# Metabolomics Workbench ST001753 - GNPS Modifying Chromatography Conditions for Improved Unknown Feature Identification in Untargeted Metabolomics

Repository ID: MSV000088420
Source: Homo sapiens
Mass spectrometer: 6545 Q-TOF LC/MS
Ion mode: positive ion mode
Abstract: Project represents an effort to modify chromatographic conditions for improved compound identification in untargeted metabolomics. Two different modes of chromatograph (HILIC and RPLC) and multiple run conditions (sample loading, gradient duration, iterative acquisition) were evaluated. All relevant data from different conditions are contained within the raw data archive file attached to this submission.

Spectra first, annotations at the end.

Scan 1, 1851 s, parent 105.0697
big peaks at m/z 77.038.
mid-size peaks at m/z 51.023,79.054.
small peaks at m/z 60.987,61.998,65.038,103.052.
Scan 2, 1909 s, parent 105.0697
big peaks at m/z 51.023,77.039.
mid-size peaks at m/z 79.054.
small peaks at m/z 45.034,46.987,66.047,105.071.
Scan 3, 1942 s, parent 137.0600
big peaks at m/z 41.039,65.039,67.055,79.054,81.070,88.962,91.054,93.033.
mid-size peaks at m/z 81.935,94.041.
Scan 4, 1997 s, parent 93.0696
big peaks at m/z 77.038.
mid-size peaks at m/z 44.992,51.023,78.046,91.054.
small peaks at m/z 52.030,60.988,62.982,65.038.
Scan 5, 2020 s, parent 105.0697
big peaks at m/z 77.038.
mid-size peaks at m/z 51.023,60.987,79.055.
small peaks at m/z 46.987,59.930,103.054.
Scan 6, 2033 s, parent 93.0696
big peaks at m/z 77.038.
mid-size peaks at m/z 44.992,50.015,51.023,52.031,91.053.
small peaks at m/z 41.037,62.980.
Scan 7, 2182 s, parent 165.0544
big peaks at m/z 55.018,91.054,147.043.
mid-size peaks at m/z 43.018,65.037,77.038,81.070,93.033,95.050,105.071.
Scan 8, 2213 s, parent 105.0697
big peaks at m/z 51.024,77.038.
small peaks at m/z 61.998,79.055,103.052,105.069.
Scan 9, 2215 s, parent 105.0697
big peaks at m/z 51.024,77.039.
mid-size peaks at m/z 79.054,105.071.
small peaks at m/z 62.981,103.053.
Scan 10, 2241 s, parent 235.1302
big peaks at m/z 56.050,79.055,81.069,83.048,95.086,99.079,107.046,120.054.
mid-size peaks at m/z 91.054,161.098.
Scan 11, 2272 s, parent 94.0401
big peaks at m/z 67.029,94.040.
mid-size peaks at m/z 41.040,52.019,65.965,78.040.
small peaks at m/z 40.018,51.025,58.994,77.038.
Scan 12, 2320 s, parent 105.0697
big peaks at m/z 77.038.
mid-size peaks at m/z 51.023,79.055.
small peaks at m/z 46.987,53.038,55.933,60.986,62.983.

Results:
1 (105.0697): The ion is C8H9+.
Assigned peaks: 79.054 C6H7+ | 77.038 C6H5+ | 65.038 C5H5+ | 51.023 C4H3+
2 (105.0697): The ion is C8H9+.
Assigned peaks: 79.054 C6H7+ | 77.039 C6H5+ | 51.023 C4H3+
3 (137.0600): The ion is C8H9O2+.
Structure candidates for C8H8O2 [M+H]+, most likely first: alpha-Methyl-2-furanacrolein, CC(C=O)=Cc1ccco1 (0.24) | 3-(5-Methyl-2-furyl)prop-2-enal, Cc1ccc(C=CC=O)o1 (0.09) | 3-(3-Furanyl)-2-methyl-2-propenal, CC(C=O)=Cc1ccoc1 (0.04) | none of these (0.63)
Assigned peaks: 94.041 C6H6O+• | 93.033 C6H5O+ | 91.054 C7H7+ | 81.070 C6H9+ | 79.054 C6H7+ | 65.039 C5H5+ | 41.039 C3H5+
4 (93.0696): The ion is C7H9+.
Assigned peaks: 78.046 C6H6+• | 77.038 C6H5+ | 65.038 C5H5+ | 51.023 C4H3+
5 (105.0697): The ion is C8H9+.
Assigned peaks: 79.055 C6H7+ | 77.038 C6H5+ | 51.023 C4H3+
6 (93.0696): The ion is C7H9+.
Assigned peaks: 77.038 C6H5+ | 51.023 C4H3+ | 50.015 C4H2+•
7 (165.0544): The ion is C9H9O3+.
Assigned peaks: 147.043 C9H7O2+ | 95.050 C6H7O+ | 93.033 C6H5O+ | 91.054 C7H7+ | 81.070 C6H9+ | 77.038 C6H5+ | 55.018 C3H3O+ | 43.018 C2H3O+
8 (105.0697): The ion is C8H9+.
Assigned peaks: 105.069 C8H9+ (precursor) | 79.055 C6H7+ | 77.038 C6H5+ | 51.024 C4H3+
9 (105.0697): The ion is C8H9+.
Assigned peaks: 79.054 C6H7+ | 77.039 C6H5+ | 51.024 C4H3+
10 (235.1302): Not annotated.
11 (94.0401): C4H4N3+; most likely C4H3N3 as [M+H]+. No structure assigned.
Structure candidates for C4H3N3 [M+H]+, most likely first: 2-(aminomethylidene)propanedinitrile, N#CC(C#N)=CN (0.08) | 1H-imidazole-5-carbonitrile, N#Cc1cnc[nH]1 (0.06) | none of these (0.86)
Assigned peaks: 94.040 C4H4N3+ (precursor) | 67.029 C3H3N2+ | 52.019 C3H2N+ | 40.018 C2H2N+
12 (105.0697): The ion is C8H9+.
Assigned peaks: 79.055 C6H7+ | 77.038 C6H5+ | 53.038 C4H5+ | 51.023 C4H3+
